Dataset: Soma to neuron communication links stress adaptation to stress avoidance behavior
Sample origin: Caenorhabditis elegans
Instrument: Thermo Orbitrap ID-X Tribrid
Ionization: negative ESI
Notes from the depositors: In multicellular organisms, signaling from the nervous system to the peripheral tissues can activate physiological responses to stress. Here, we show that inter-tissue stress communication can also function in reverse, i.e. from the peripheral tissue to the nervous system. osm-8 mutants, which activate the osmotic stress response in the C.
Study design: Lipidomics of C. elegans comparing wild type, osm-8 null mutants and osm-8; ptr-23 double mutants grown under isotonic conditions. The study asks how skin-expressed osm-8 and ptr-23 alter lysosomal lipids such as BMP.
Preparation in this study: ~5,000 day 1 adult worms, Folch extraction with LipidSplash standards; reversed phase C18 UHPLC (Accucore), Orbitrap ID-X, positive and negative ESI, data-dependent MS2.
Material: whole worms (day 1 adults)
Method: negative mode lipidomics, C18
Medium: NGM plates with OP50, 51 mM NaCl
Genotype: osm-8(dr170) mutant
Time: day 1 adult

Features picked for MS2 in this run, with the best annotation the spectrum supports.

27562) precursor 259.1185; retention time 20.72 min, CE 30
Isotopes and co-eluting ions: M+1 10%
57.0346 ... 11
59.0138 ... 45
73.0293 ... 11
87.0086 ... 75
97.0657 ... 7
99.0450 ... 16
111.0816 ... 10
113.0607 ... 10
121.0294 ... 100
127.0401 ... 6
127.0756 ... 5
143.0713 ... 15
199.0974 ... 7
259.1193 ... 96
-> Ion formula C12H19O6-; adduct and structure open.
Peak formulas, by exact mass: 57.0346 = C3H5O- | 59.0138 = C2H3O2- | 73.0293 = C3H5O2- | 87.0086 = C3H3O3- | 97.0657 = C6H9O- | 99.0450 = C5H7O2- | 111.0816 = C7H11O- | 113.0607 = C6H9O2- | 121.0294 = C7H5O2- | 127.0401 = C6H7O3- | 127.0756 = C7H11O2- | 143.0713 = C7H11O3- | 199.0974 = C10H15O4- loss of C2H4O2 | 259.1193 = precursor

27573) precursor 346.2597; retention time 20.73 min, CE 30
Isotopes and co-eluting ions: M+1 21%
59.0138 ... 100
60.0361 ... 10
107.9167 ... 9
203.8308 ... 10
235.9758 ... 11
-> Ion formula C18H36NO5-; adduct and structure open.
Peak formulas, by exact mass: 59.0138 = C2H3O2-

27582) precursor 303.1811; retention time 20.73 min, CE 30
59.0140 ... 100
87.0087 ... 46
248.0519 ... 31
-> Ion formula C15H27O6-; adduct and structure open.
Peak formulas, by exact mass: 59.0140 = C2H3O2- | 87.0087 = C3H3O3-

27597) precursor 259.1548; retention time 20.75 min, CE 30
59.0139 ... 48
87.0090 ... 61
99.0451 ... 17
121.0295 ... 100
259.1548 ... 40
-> Ion formula C13H23O5-; adduct and structure open.
Peak formulas, by exact mass: 59.0139 = C2H3O2- | 87.0090 = C3H3O3- | 99.0451 = C5H7O2- | 121.0295 = C7H5O2- | 259.1548 = precursor

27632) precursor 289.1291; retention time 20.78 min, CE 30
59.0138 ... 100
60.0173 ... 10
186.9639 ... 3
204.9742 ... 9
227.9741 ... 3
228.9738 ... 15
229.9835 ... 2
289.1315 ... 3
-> Ion formula C13H21O7-; adduct and structure open. Another ion of the same compound would help confirm this.
Peak formulas, by exact mass: 59.0138 = C2H3O2- | 289.1315 = precursor

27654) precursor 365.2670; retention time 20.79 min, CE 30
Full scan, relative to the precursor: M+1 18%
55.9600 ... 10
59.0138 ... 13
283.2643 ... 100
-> Ion formula C20H38NaO4-; adduct and structure open. Another ion of the same compound would help confirm this.
Peak formulas, by exact mass: 59.0138 = C2H3O2- | 283.2643 = C18H35O2- loss of C2H3NaO2

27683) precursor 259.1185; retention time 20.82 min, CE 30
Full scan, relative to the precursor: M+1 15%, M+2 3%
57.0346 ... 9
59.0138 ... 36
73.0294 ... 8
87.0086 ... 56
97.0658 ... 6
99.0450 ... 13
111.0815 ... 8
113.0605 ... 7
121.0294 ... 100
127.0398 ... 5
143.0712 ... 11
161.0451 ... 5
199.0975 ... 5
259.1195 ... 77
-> Ion formula C12H19O6-; adduct and structure open.
Peak formulas, by exact mass: 57.0346 = C3H5O- | 59.0138 = C2H3O2- | 73.0294 = C3H5O2- | 87.0086 = C3H3O3- | 97.0658 = C6H9O- | 99.0450 = C5H7O2- | 111.0815 = C7H11O- | 113.0605 = C6H9O2- | 121.0294 = C7H5O2- | 127.0398 = C6H7O3- | 143.0712 = C7H11O3- | 161.0451 = C6H9O5- loss of C6H10O | 199.0975 = C10H15O4- loss of C2H4O2 | 259.1195 = precursor

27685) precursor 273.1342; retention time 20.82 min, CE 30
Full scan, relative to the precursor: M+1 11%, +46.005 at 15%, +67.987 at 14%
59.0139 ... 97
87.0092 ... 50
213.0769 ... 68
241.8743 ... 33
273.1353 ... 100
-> Ion formula C13H21O6-; adduct and structure open.
Peak formulas, by exact mass: 59.0139 = C2H3O2- | 87.0092 = C3H3O3- | 213.0769 = C10H13O5- loss of C3H8O | 273.1353 = precursor

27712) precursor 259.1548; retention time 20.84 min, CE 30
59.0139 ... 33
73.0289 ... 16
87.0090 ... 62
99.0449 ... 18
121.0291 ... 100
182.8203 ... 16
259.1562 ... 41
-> Ion formula C13H23O5-; adduct and structure open.
Peak formulas, by exact mass: 59.0139 = C2H3O2- | 73.0289 = C3H5O2- | 87.0090 = C3H3O3- | 99.0449 = C5H7O2- | 121.0291 = C7H5O2- | 259.1562 = precursor

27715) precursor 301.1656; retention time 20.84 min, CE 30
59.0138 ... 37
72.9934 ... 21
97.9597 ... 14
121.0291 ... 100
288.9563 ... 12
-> Ion formula C15H25O6-; adduct and structure open.
Peak formulas, by exact mass: 59.0138 = C2H3O2- | 72.9934 = C2HO3- | 121.0291 = C7H5O2-

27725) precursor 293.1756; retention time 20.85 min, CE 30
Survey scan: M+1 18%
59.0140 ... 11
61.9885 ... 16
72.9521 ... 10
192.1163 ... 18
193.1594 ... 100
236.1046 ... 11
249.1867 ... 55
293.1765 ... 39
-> Ion formula C17H25O4-; adduct and structure open.
Peak formulas, by exact mass: 59.0140 = C2H3O2- | 192.1163 = C12H16O2-• | 193.1594 = C13H21O- | 236.1046 = C13H16O4-• | 249.1867 = C16H25O2- loss of CO2 | 293.1765 = precursor

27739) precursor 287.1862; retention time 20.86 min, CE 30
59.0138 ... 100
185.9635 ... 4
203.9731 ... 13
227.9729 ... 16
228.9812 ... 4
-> Ion formula C15H27O5-; adduct and structure open. Another ion of the same compound would help confirm this.
Peak formulas, by exact mass: 59.0138 = C2H3O2-

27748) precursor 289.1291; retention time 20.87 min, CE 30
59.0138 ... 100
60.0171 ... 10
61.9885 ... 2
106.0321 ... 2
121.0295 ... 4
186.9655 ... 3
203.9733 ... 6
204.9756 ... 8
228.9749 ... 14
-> Ion formula C13H21O7-; adduct and structure open. Another ion of the same compound would help confirm this.
Peak formulas, by exact mass: 59.0138 = C2H3O2- | 121.0295 = C7H5O2-

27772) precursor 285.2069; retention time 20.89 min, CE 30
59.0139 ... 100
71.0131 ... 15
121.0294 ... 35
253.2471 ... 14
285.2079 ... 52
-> Ion formula C16H29O4-; adduct and structure open.
Peak formulas, by exact mass: 59.0139 = C2H3O2- | 71.0131 = C3H3O2- | 121.0294 = C7H5O2- | 285.2079 = precursor

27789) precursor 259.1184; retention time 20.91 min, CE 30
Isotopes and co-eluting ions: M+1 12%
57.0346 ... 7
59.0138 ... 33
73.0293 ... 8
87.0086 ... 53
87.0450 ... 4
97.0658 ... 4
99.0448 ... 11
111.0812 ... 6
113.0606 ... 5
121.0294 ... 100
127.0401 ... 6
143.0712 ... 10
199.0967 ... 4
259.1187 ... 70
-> Ion formula C12H19O6-; adduct and structure open.
Peak formulas, by exact mass: 57.0346 = C3H5O- | 59.0138 = C2H3O2- | 73.0293 = C3H5O2- | 87.0086 = C3H3O3- | 97.0658 = C6H9O- | 99.0448 = C5H7O2- | 111.0812 = C7H11O- | 113.0606 = C6H9O2- | 121.0294 = C7H5O2- | 127.0401 = C6H7O3- | 143.0712 = C7H11O3- | 199.0967 = C10H15O4- loss of C2H4O2 | 259.1187 = precursor

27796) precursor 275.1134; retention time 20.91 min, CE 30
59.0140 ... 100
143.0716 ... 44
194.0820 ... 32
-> Ion formula C12H19O7-; adduct and structure open.
Peak formulas, by exact mass: 59.0140 = C2H3O2- | 143.0716 = C7H11O3-

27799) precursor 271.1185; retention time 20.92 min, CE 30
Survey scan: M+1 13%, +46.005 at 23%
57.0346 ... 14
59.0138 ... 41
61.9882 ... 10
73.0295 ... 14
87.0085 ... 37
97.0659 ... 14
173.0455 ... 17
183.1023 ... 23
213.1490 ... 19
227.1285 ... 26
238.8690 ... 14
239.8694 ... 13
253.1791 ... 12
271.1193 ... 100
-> Ion formula C13H19O6-; adduct and structure open.
Peak formulas, by exact mass: 57.0346 = C3H5O- | 59.0138 = C2H3O2- | 73.0295 = C3H5O2- | 87.0085 = C3H3O3- | 97.0659 = C6H9O- | 173.0455 = C7H9O5- loss of C6H10O | 183.1023 = C10H15O3- loss of C3H4O3 | 227.1285 = C12H19O4- loss of CO2 | 271.1193 = precursor

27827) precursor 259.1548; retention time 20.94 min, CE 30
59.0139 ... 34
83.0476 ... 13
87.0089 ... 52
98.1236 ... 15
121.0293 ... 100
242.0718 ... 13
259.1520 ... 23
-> Ion formula C13H23O5-; adduct and structure open.
Peak formulas, by exact mass: 59.0139 = C2H3O2- | 87.0089 = C3H3O3- | 121.0293 = C7H5O2- | 259.1520 = precursor

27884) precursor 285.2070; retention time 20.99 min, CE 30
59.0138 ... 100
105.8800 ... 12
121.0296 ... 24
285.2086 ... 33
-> Ion formula C16H29O4-; adduct and structure open.
Peak formulas, by exact mass: 59.0138 = C2H3O2- | 121.0296 = C7H5O2- | 285.2086 = precursor

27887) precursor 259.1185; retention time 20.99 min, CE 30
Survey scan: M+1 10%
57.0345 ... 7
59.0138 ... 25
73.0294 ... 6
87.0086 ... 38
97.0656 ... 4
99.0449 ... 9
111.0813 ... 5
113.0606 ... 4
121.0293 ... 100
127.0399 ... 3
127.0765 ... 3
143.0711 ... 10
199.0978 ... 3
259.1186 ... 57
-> Ion formula C12H19O6-; adduct and structure open.
Peak formulas, by exact mass: 57.0345 = C3H5O- | 59.0138 = C2H3O2- | 73.0294 = C3H5O2- | 87.0086 = C3H3O3- | 97.0656 = C6H9O- | 99.0449 = C5H7O2- | 111.0813 = C7H11O- | 113.0606 = C6H9O2- | 121.0293 = C7H5O2- | 143.0711 = C7H11O3- | 259.1186 = precursor

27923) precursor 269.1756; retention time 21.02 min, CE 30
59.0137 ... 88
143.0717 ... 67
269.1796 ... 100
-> Ion formula C15H25O4-; adduct and structure open.
Peak formulas, by exact mass: 59.0137 = C2H3O2- | 143.0717 = C7H11O3-

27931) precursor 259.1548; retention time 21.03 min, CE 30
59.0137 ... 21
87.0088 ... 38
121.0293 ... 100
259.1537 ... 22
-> Ion formula C13H23O5-; adduct and structure open.
Peak formulas, by exact mass: 59.0137 = C2H3O2- | 87.0088 = C3H3O3- | 121.0293 = C7H5O2- | 259.1537 = precursor

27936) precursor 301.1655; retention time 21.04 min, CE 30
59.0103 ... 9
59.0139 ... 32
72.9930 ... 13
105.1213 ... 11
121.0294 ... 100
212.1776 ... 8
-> Ion formula C15H25O6-; adduct and structure open.
Peak formulas, by exact mass: 59.0139 = C2H3O2- | 72.9930 = C2HO3- | 121.0294 = C7H5O2-

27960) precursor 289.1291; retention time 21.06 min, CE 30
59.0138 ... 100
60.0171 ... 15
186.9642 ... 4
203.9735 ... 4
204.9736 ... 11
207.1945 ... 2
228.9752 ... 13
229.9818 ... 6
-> Ion formula C13H21O7-; adduct and structure open. Another ion of the same compound would help confirm this.
Peak formulas, by exact mass: 59.0138 = C2H3O2-

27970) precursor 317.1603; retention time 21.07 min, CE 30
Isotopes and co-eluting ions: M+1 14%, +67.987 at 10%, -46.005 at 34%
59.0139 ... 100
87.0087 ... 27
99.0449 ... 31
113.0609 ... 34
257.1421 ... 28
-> Ion formula C15H25O7-; adduct and structure open.
Peak formulas, by exact mass: 59.0139 = C2H3O2- | 87.0087 = C3H3O3- | 99.0449 = C5H7O2- | 113.0609 = C6H9O2-

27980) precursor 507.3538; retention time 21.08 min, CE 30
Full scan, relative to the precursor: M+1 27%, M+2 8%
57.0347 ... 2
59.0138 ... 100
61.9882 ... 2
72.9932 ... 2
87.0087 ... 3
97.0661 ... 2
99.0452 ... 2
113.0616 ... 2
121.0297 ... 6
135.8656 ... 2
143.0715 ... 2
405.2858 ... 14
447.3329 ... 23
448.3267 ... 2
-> Level 4: C26H51O9-.
Peak formulas, by exact mass: 59.0138 = C2H3O2- | 121.0297 = C7H5O2- | 405.2858 = C21H41O7- | 447.3329 = C24H47O7- loss of C2H4O2

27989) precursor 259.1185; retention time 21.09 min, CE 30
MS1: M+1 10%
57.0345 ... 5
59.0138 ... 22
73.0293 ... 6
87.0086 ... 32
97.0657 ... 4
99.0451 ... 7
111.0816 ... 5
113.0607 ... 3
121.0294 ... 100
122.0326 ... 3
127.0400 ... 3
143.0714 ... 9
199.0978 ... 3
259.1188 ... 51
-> Ion formula C12H19O6-; adduct and structure open.
Peak formulas, by exact mass: 57.0345 = C3H5O- | 59.0138 = C2H3O2- | 73.0293 = C3H5O2- | 87.0086 = C3H3O3- | 97.0657 = C6H9O- | 99.0451 = C5H7O2- | 111.0816 = C7H11O- | 121.0294 = C7H5O2- | 143.0714 = C7H11O3- | 259.1188 = precursor

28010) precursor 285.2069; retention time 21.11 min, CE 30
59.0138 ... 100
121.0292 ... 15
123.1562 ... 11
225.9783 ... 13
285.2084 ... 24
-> Ion formula C16H29O4-; adduct and structure open.
Peak formulas, by exact mass: 59.0138 = C2H3O2- | 121.0292 = C7H5O2- | 285.2084 = precursor

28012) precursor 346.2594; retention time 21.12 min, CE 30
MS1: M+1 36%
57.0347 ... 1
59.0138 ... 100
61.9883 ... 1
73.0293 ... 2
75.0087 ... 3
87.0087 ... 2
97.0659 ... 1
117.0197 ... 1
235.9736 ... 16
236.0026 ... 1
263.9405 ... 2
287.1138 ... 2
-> Ion formula C18H36NO5-; adduct and structure open.
Chance of each structure for C16H33NO3 [M+CH3COO]-: Lauryl diethanolamide, CCCCCCCCCCCC(=O)N(CCO)CCO: 28% | N-[2-(2-hydroxyethoxy)ethyl]dodecanamide, CCCCCCCCCCCC(=O)NCCOCCO: 4% | not listed: 68%
Peak formulas, by exact mass: 59.0138 = C2H3O2-

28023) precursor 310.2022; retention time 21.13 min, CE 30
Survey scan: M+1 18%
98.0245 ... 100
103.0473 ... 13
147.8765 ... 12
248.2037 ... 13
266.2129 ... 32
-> Ion formula C17H28NO4-; adduct and structure open.
Peak formulas, by exact mass: 98.0245 = C4H4NO2- | 266.2129 = C16H28NO2- loss of CO2
